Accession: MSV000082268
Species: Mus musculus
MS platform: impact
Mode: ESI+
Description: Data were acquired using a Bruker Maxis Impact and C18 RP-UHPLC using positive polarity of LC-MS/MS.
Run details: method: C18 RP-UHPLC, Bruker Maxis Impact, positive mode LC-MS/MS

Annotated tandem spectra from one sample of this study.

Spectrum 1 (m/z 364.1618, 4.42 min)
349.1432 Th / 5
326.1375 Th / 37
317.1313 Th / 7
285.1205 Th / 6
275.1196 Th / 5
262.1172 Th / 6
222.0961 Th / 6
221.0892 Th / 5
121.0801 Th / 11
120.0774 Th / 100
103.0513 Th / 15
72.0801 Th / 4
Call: No confident match or formula.

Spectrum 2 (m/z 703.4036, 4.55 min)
683.3848 Th / 15 (C42H48FN8+ (loss of HF))
654.3621 Th / 11 (C41H45FN7+ (loss of CH4FN))
648.3312 Th / 21
647.3275 Th / 50 (C38H41F2N8+ (loss of C4H8))
619.3325 Th / 10 (C38H41F2N6+ (loss of C4H8N2))
534.2448 Th / 19 (C33H30F2N5+ (loss of C9H19N3))
518.2881 Th / 21 (C35H37FN3+ (loss of C7H12FN5))
510.7924 Th / 11
422.1661 Th / 12
421.1635 Th / 51
407.2573 Th / 15 (C25H32FN4+)
405.2064 Th / 16
404.1369 Th / 9 (C21H16F2N7+)
390.2307 Th / 24 (C25H29FN3+)
310.2061 Th / 12 (C17H26F2N3+)
293.1235 Th / 12
292.1223 Th / 81 (C18H15FN3+)
275.0961 Th / 12 (C18H12FN2+)
258.1018 Th / 33 (C17H12N3+)
249.1527 Th / 12 (C10H17N8+)
231.1643 Th / 79 (C12H21F2N2+)
230.1077 Th / 9 (C13H13FN3+)
228.1716 Th / 13
227.1696 Th / 90 (C8H19N8+)
211.1386 Th / 22
200.1787 Th / 11
199.1749 Th / 89
197.1229 Th / 19
183.1443 Th / 26
181.0924 Th / 36
169.1287 Th / 26
137.0738 Th / 12
136.0715 Th / 100
118.0831 Th / 10
86.0944 Th / 67 (C5H12N+)
70.0642 Th / 19 (C4H8N+)
Call: Level 4: C42H48F2N8 | [M+H]+.

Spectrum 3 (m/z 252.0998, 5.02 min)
252.1007 Th / 11 (C16H14NO2+ precursor)
237.0768 Th / 11
222.0531 Th / 59 (C14H8NO2+ (loss of C2H6))
221.0807 Th / 62
220.0744 Th / 100 (C15H10NO+ (loss of CH4O))
208.0735 Th / 6 (C14H10NO+ (loss of C2H4O))
206.0568 Th / 25 (C14H8NO+ (loss of C2H6O))
205.0500 Th / 66
204.0417 Th / 42
195.1302 Th / 9
194.0192 Th / 10
190.0252 Th / 17
178.0204 Th / 5
177.1241 Th / 7
177.0185 Th / 17
164.0131 Th / 7
149.1307 Th / 12
Call: C16H14NO2+ fits the precursor and fragments; [M+H]+ of C16H13NO2. Structure not assigned.

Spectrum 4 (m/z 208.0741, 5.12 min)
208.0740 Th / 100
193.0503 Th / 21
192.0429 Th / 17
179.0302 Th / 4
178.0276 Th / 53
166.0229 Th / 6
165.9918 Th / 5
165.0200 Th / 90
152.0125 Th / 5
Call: Formula C14H9NO ([M+H]+), rings plus double bonds: 11. No structure assigned.
